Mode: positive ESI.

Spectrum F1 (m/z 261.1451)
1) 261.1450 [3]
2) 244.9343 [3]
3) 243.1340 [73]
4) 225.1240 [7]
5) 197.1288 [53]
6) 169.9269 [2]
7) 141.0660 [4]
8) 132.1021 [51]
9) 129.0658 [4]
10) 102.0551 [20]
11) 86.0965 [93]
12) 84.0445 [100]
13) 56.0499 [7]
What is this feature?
C11H21N2O5+; most likely C11H20N2O5 as [M+H]+. No structure assigned. Class: Carboxylic acids and derivatives. Estimated probability 0.98. It comes off at 170 s.
Structure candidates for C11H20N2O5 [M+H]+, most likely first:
- 43% glutamylisoleucine, CCC(C)C(NC(=O)C(N)CCC(=O)O)C(=O)O
- 3% Glu-Leu, CC(C)CC(NC(=O)C(N)CCC(=O)O)C(=O)O
- 3% gamma-Glu-Ile, CCC(C)C(NC(=O)CCC(N)C(=O)O)C(=O)O
- 51% not listed
Annotated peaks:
- 261.1450 precursor
- 243.1340 C11H19N2O4+ (H2O lost)
- 225.1240 C11H17N2O3+ (2 H2O lost)
- 197.1288 C10H17N2O2+ (CH2O2 + H2O lost)
- 141.0660 C6H9N2O2+ (C5H12O3 lost)
- 132.1021 C6H14NO2+ (C5H7NO3 lost)
- 129.0658 C5H9N2O2+ (C6H12O3 lost)
- 102.0551 C4H8NO2+ (C7H13NO3 lost)
- 86.0965 C5H12N+ (C6H9NO5 lost)
- 84.0445 C4H6NO+ (C7H15NO4 lost)
- 56.0499 C3H6N+

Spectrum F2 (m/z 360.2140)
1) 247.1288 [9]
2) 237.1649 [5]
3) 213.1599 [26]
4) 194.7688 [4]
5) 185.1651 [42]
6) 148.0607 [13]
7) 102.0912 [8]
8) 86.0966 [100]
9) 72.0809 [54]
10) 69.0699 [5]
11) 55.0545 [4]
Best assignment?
C16H30N3O6+; most likely C16H29N3O6 as [M+H]+. No structure assigned. Estimated probability 0.99. It comes off at 179 s.
Structure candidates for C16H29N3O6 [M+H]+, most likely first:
- 48% Ile-Val-Glu, CCC(C)C(N)C(=O)NC(C(=O)NC(CCC(=O)O)C(=O)O)C(C)C
- 6% Leu-Val-Glu, CC(C)CC(N)C(=O)NC(C(=O)NC(CCC(=O)O)C(=O)O)C(C)C
- 4% Val-Ile-Glu, CCC(C)C(NC(=O)C(N)C(C)C)C(=O)NC(CCC(=O)O)C(=O)O
- 42% not listed
Annotated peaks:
- 247.1288 C10H19N2O5+ (C6H11NO lost)
- 213.1599 C11H21N2O2+ (C5H9NO4 lost)
- 185.1651 C10H21N2O+ (C6H9NO5 lost)
- 148.0607 C5H10NO4+
- 102.0912 C5H12NO+
- 86.0966 C5H12N+
- 72.0809 C4H10N+
- 69.0699 C5H9+
- 55.0545 C4H7+

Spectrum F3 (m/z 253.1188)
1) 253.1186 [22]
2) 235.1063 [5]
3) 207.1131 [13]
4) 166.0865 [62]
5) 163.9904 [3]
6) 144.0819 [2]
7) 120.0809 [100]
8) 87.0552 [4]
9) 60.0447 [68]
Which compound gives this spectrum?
Tentative: Ser-phe (C12H16N2O4, [M+H]+), NC(CO)C(=O)NC(Cc1ccccc1)C(=O)O, or a close isomer. Belongs to Organic acids and derivatives / Carboxylic acids and derivatives. It comes off at 180 s.
Annotated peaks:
- 253.1186 precursor
- 235.1063 C12H15N2O3+ (H2O lost)
- 207.1131 C11H15N2O2+ (CH2O2 lost)
- 166.0865 C9H12NO2+ (C3H5NO2 lost)
- 144.0819 C10H10N+ (C2H7NO4 lost)
- 120.0809 C8H10N+ (C4H7NO4 lost)
- 87.0552 C3H7N2O+ (C9H10O3 lost)
- 60.0447 C2H6NO+ (C10H11NO3 lost)

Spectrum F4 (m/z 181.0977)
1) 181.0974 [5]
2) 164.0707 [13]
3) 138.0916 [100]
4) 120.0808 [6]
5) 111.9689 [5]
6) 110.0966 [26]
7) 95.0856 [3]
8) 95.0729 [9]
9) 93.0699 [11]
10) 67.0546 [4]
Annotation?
Ion formula C9H13N2O2+; adduct and structure open. Estimated probability 1.00. It comes off at 182 s.
Annotated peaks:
- 181.0974 precursor
- 164.0707 C9H10NO2+ (NH3 lost)
- 138.0916 C8H12NO+ (HNCO lost)
- 120.0808 C8H10N+ (CH3NO2 lost)
- 110.0966 C7H12N+ (C2HNO2 lost)
- 93.0699 C7H9+ (C2H4N2O2 lost)

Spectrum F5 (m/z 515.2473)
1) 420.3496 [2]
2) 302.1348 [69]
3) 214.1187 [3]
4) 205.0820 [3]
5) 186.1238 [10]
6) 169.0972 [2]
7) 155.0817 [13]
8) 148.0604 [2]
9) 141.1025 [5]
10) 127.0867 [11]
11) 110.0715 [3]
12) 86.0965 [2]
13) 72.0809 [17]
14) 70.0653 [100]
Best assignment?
C21H35N6O9+; most likely C21H34N6O9 as [M+H]+. No structure assigned. Class: Carboxylic acids and derivatives. Estimated probability 1.00. It comes off at 184 s.
Structure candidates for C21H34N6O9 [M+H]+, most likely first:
- 21% CC(C)C(NC(=O)C(N)CC(N)=O)C(=O)N1CCCC1C(=O)NCC(=O)NC(CCC(=O)O)C(=O)O (in silico)
- 79% not listed
Annotated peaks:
- 302.1348 C12H20N3O6+
- 186.1238 C8H16N3O2+
- 155.0817 C7H11N2O2+
- 141.1025 C7H13N2O+
- 127.0867 C6H11N2O+
- 72.0809 C4H10N+
- 70.0653 C4H8N+

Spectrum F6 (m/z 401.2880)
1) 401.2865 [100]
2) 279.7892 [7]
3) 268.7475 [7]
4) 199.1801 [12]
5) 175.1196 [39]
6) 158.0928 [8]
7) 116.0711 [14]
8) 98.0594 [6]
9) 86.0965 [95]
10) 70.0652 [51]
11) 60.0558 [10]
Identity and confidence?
isoleucylleucylarginine, CCC(C)C(N)C(=O)NC(CC(C)C)C(=O)NC(CCCN=C(N)N)C(=O)O or a close isomer (C18H36N6O4, [M+H]+). Estimated probability 0.96. It comes off at 185 s.
Structure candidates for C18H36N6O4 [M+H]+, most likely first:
- 30% leucylleucylarginine, CC(C)CC(N)C(=O)NC(CC(C)C)C(=O)NC(CCCN=C(N)N)C(=O)O
- 4% isoleucylleucylarginine, CCC(C)C(N)C(=O)NC(CC(C)C)C(=O)NC(CCCN=C(N)N)C(=O)O
- 3% leucylisoleucylarginine, CCC(C)C(NC(=O)C(N)CC(C)C)C(=O)NC(CCCN=C(N)N)C(=O)O
- 63% not listed
Annotated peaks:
- 401.2865 precursor
- 199.1801 C11H23N2O+
- 175.1196 C6H15N4O2+
- 158.0928 C6H12N3O2+
- 116.0711 C5H10NO2+
- 98.0594 C5H8NO+
- 86.0965 C5H12N+
- 70.0652 C4H8N+

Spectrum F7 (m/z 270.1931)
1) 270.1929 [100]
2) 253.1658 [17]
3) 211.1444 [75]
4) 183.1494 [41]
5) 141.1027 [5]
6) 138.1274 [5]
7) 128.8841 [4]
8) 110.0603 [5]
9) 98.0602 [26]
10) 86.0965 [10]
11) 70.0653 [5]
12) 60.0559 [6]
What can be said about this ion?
C12H24N5O2+; most likely C12H23N5O2 as [M+H]+. No structure assigned. Class: Carboxylic acids and derivatives. Estimated probability 0.98. It comes off at 188 s.
Structure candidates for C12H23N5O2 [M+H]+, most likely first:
- 44% cyclo(L-Leu-Arg), CC(C)CC1NC(=O)C(CCCNC(=N)N)NC1=O
- 7% CCC(C)C1NC(=O)C(CCCNC(=N)N)NC1=O (in silico)
- 49% not listed
Annotated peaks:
- 270.1929 precursor
- 253.1658 C12H21N4O2+ (NH3 lost)
- 211.1444 C11H19N2O2+ (CH5N3 lost)
- 183.1494 C10H19N2O+ (C2H5N3O lost)
- 141.1027 C7H13N2O+ (C5H11N3O lost)
- 138.1274 C9H16N+ (C3H8N4O2 lost)
- 110.0603 C6H8NO+ (C6H16N4O lost)
- 98.0602 C5H8NO+ (C7H16N4O lost)
- 86.0965 C5H12N+ (C7H12N4O2 lost)
- 70.0653 C4H8N+

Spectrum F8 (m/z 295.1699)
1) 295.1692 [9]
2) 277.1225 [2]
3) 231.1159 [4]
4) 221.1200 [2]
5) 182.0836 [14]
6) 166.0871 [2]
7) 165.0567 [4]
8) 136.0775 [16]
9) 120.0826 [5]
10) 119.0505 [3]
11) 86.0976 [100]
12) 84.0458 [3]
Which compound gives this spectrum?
Not annotated. It comes off at 202 s.

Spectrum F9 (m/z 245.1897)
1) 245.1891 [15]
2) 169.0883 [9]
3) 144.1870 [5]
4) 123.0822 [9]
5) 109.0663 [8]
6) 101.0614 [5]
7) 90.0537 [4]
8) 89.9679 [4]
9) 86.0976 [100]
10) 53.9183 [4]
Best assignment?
Not annotated. It comes off at 239 s.

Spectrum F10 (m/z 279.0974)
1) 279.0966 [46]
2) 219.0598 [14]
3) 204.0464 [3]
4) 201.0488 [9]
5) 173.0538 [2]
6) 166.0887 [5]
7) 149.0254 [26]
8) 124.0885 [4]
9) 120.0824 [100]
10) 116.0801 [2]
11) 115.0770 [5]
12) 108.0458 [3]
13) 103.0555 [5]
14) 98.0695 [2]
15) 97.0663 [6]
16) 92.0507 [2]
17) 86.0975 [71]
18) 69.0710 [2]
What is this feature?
Not annotated. It comes off at 250 s.

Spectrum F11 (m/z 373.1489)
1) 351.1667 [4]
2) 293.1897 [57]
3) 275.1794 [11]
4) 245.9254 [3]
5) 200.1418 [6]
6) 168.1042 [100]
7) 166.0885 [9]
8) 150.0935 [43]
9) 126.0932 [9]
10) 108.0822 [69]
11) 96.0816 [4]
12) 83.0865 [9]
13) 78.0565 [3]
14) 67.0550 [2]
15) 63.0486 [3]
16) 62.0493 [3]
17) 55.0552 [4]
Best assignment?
Unassigned. It comes off at 273 s.

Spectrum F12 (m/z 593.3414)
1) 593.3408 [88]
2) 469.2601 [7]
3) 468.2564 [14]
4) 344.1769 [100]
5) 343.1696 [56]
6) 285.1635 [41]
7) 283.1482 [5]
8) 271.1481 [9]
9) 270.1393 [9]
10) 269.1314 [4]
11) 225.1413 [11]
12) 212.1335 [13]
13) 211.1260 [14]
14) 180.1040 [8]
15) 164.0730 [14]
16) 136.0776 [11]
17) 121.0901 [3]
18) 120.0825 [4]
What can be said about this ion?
Unknown. It comes off at 317 s.

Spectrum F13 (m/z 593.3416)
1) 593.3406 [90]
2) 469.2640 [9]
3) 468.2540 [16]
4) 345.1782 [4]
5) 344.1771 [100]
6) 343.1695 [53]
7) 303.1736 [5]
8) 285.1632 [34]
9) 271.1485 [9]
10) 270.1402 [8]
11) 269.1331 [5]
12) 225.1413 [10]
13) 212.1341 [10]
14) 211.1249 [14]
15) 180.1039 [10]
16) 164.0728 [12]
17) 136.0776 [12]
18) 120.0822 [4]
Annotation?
No confident match or formula. It comes off at 328 s.

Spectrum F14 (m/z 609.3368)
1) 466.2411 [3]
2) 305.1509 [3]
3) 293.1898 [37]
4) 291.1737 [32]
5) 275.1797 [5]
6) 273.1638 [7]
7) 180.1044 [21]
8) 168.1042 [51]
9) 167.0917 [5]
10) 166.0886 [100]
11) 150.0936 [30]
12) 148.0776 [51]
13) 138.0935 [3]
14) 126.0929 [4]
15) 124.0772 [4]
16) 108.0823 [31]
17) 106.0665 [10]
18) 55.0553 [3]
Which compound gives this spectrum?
Unknown. It comes off at 336 s.

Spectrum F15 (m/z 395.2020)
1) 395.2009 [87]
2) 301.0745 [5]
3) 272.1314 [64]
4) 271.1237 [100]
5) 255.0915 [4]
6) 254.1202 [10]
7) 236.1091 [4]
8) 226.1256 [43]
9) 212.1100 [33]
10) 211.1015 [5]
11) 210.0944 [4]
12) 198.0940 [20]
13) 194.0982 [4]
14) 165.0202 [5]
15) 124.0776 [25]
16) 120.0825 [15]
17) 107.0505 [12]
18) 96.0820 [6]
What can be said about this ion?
No annotation. It comes off at 339 s.

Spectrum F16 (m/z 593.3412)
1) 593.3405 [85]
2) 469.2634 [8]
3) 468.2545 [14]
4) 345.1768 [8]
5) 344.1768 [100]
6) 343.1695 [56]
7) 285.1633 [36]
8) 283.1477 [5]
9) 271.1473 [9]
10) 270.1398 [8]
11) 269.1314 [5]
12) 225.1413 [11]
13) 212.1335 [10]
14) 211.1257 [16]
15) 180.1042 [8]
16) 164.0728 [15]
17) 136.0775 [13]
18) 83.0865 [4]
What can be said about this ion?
No confident match or formula. It comes off at 345 s.

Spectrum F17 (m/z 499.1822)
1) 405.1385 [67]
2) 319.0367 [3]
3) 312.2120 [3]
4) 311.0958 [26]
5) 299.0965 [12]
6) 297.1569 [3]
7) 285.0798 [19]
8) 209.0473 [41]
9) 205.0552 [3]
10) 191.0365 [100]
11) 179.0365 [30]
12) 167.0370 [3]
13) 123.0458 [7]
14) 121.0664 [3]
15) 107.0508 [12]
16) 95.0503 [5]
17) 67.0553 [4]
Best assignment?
No annotation. It comes off at 391 s.

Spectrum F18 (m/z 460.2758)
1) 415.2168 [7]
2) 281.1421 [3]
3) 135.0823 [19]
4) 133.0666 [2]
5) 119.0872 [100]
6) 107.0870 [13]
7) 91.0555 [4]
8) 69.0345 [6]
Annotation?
Not annotated. It comes off at 402 s.

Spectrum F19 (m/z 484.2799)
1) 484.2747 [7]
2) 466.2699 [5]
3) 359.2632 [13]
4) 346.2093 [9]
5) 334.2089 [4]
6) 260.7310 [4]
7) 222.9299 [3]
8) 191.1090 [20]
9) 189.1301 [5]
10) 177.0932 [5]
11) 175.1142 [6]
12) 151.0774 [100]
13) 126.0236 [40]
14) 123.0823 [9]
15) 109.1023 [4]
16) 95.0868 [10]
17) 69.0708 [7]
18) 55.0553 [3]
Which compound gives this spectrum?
Not annotated. It comes off at 419 s.

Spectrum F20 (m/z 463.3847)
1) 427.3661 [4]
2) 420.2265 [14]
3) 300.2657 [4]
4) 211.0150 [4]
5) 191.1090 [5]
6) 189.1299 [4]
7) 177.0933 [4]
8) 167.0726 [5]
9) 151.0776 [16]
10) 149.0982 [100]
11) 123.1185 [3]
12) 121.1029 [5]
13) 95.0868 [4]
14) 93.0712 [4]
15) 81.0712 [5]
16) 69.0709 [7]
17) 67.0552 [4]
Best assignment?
No annotation. It comes off at 436 s.

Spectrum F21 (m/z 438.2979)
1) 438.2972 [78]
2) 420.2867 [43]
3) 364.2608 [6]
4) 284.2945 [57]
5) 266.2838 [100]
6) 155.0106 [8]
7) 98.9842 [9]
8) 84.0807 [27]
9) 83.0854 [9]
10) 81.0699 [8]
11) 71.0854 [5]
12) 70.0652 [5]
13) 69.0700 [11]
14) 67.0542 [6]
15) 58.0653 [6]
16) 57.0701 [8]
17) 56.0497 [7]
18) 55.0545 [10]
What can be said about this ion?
Tentative: LPE O-16:1 (C21H44NO6P, [M+H]+). It comes off at 469 s.
Annotated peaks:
- 438.2972 precursor
- 420.2867 C21H43NO5P+ (H2O lost)
- 364.2608 C18H39NO4P+ (C3H6O2 lost)
- 284.2945 C18H38NO+ (C3H7O5P lost)
- 266.2838 C18H36N+ (C3H9O6P lost)
- 155.0106 C3H8O5P+
- 98.9842 H4O4P+
- 84.0807 C5H10N+
- 83.0854 C6H11+
- 81.0699 C6H9+

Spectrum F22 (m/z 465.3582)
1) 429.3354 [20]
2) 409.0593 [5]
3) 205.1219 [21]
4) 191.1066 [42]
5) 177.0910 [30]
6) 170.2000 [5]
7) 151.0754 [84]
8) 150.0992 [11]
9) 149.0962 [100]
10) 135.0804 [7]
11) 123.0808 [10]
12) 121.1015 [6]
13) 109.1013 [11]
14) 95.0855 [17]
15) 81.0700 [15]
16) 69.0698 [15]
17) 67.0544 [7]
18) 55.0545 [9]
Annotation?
C28H49O5+; most likely C28H48O5 as [M+H]+. No structure assigned. Class: Prenol lipids. Estimated probability 0.92. It comes off at 469 s.
Structure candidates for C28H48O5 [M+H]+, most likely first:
- 13% Cc1c(O)cc2c(c1C)OC(C)(CCCC(C)CCCC(C)(O)CCC(O)C(C)(C)O)CC2 (in silico)
- 3% Cc1cc(O)c(C)c(CCC(C)(O)CCCC(C)CCCC(C)CCCC(C)C(=O)O)c1O (in silico)
- 84% not listed
Annotated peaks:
- 429.3354 C28H45O3+ (2 H2O lost)
- 205.1219 C13H17O2+
- 191.1066 C12H15O2+
- 177.0910 C11H13O2+
- 151.0754 C9H11O2+
- 149.0962 C10H13O+
- 135.0804 C9H11O+
- 123.0808 C8H11O+
- 121.1015 C9H13+
- 109.1013 C8H13+
- 95.0855 C7H11+
- 81.0700 C6H9+
- 69.0698 C5H9+
- 67.0544 C5H7+
- 55.0545 C4H7+

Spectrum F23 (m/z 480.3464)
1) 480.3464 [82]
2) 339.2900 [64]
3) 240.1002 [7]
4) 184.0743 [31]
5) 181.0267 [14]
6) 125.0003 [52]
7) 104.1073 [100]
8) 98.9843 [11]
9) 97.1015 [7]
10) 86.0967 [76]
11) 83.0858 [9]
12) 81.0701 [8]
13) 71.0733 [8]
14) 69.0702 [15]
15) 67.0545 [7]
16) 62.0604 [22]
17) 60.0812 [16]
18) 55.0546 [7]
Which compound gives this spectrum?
C24H50NO6P, [M+H]+: LPC O-16:1 or an isomer (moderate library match). It comes off at 470 s.
Annotated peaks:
- 480.3464 precursor
- 339.2900 C21H39O3+ (C3H12NO3P lost)
- 240.1002 C8H19NO5P+
- 184.0743 C5H15NO4P+
- 181.0267 C5H10O5P+
- 125.0003 C2H6O4P+
- 104.1073 C5H14NO+
- 98.9843 H4O4P+
- 97.1015 C7H13+
- 86.0967 C5H12N+
- 83.0858 C6H11+
- 81.0701 C6H9+
- 69.0702 C5H9+
- 60.0812 C3H10N+

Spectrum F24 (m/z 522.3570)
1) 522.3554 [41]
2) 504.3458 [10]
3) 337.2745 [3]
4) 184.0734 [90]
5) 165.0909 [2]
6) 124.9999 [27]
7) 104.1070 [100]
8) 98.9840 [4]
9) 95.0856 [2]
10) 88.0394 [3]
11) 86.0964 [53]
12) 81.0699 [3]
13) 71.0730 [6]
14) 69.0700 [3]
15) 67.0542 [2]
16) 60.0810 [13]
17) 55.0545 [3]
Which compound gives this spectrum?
Lipid: LPC 18:1 (C26H52NO7P, [M+H]+). It comes off at 471 s.
Annotated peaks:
- 522.3554 precursor
- 504.3458 C26H51NO6P+ (H2O lost)
- 184.0734 C5H15NO4P+
- 124.9999 C2H6O4P+
- 104.1070 C5H14NO+
- 98.9840 H4O4P+
- 86.0964 C5H12N+
- 60.0810 C3H10N+

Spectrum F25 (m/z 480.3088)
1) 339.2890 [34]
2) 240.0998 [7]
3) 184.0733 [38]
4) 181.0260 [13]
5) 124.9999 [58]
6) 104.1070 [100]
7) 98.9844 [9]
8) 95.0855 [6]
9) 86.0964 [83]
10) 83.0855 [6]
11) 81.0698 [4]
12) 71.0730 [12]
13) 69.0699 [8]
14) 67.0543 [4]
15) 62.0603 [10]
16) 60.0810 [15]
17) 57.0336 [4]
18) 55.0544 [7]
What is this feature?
Ion formula C23H47NO7P+; adduct and structure open. Class: Glycerophospholipids. Estimated probability 1.00. It comes off at 472 s.
Annotated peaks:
- 339.2890 C21H39O3+ (C2H8NO4P lost)
- 240.0998 C8H19NO5P+
- 184.0733 C5H15NO4P+
- 181.0260 C5H10O5P+
- 124.9999 C2H6O4P+
- 104.1070 C5H14NO+
- 98.9844 H4O4P+
- 95.0855 C7H11+
- 86.0964 C5H12N+
- 83.0855 C6H11+
- 81.0698 C6H9+
- 69.0699 C5H9+
- 67.0543 C5H7+
- 62.0603 C2H8NO+
- 60.0810 C3H10N+
- 57.0336 C3H5O+
- 55.0544 C4H7+

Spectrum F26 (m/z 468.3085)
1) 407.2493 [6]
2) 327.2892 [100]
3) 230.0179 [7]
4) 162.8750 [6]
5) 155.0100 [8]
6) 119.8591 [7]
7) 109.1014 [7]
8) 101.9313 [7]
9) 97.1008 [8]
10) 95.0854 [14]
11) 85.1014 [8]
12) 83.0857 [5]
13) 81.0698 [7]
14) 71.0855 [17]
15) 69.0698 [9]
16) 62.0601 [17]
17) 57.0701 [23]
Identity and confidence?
Lipid: LPE 17:0 (C22H46NO7P, [M+H]+). The spectrum gives chain length, not branching or attachment site. It comes off at 472 s.
Annotated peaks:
- 327.2892 C20H39O3+ (C2H8NO4P lost)
- 155.0100 C3H8O5P+
- 109.1014 C8H13+
- 97.1008 C7H13+
- 95.0854 C7H11+
- 85.1014 C6H13+
- 83.0857 C6H11+
- 81.0698 C6H9+
- 71.0855 C5H11+
- 69.0698 C5H9+
- 62.0601 C2H8NO+
- 57.0701 C4H9+

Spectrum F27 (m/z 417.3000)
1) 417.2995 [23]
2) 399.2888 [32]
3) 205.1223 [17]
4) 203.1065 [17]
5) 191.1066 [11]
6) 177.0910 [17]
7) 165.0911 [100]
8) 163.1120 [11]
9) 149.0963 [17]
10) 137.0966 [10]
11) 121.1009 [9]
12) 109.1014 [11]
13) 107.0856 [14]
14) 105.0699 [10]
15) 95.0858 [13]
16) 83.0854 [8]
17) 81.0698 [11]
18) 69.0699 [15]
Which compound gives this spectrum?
Ion formula C26H41O4+; adduct and structure open. Class: Prenol lipids. Estimated probability 1.00. It comes off at 475 s.
Annotated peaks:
- 417.2995 precursor
- 399.2888 C26H39O3+ (H2O lost)
- 205.1223 C13H17O2+
- 203.1065 C13H15O2+
- 191.1066 C12H15O2+
- 177.0910 C11H13O2+
- 165.0911 C10H13O2+
- 163.1120 C11H15O+
- 149.0963 C10H13O+
- 137.0966 C9H13O+
- 121.1009 C9H13+
- 109.1014 C8H13+
- 107.0856 C8H11+
- 105.0699 C8H9+
- 95.0858 C7H11+
- 83.0854 C6H11+
- 81.0698 C6H9+
- 69.0699 C5H9+

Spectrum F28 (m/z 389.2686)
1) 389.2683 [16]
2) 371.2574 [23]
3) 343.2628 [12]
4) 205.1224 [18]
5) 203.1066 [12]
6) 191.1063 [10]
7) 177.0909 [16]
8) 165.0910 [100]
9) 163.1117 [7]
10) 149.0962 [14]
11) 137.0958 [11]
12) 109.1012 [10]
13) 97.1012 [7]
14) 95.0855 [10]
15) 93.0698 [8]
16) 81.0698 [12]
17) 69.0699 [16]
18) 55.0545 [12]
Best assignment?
Ion formula C24H37O4+; adduct and structure open. Class: Prenol lipids. Estimated probability 1.00. It comes off at 479 s.
Annotated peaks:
- 389.2683 precursor
- 371.2574 C24H35O3+ (H2O lost)
- 343.2628 C23H35O2+ (CH2O2 lost)
- 205.1224 C13H17O2+ (C11H20O2 lost)
- 203.1066 C13H15O2+ (C11H22O2 lost)
- 191.1063 C12H15O2+ (C12H22O2 lost)
- 177.0909 C11H13O2+
- 165.0910 C10H13O2+
- 163.1117 C11H15O+
- 149.0962 C10H13O+
- 137.0958 C9H13O+
- 109.1012 C8H13+
- 97.1012 C7H13+
- 95.0855 C7H11+
- 93.0698 C7H9+
- 81.0698 C6H9+
- 69.0699 C5H9+
- 55.0545 C4H7+

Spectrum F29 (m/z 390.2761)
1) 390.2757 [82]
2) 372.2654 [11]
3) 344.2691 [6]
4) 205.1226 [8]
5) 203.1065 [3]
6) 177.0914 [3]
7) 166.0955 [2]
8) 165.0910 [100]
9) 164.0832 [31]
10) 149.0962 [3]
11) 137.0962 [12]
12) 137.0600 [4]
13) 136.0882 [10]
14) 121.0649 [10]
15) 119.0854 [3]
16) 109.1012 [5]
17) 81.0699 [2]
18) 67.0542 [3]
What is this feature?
Level 4: C22H35N3O3 | [M+H]+. It comes off at 480 s.
Annotated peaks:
- 390.2757 precursor
- 372.2654 C22H34N3O2+ (H2O lost)
- 344.2691 C21H34N3O+ (CH2O2 lost)
- 205.1226 C13H17O2+ (C9H19N3O lost)
- 165.0910 C10H13O2+
- 137.0962 C9H13O+
- 136.0882 C9H12O+•
- 121.0649 C8H9O+
- 109.1012 C8H13+

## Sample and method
Sample origin: Mus musculus
Acquired on: Q Exactive
Study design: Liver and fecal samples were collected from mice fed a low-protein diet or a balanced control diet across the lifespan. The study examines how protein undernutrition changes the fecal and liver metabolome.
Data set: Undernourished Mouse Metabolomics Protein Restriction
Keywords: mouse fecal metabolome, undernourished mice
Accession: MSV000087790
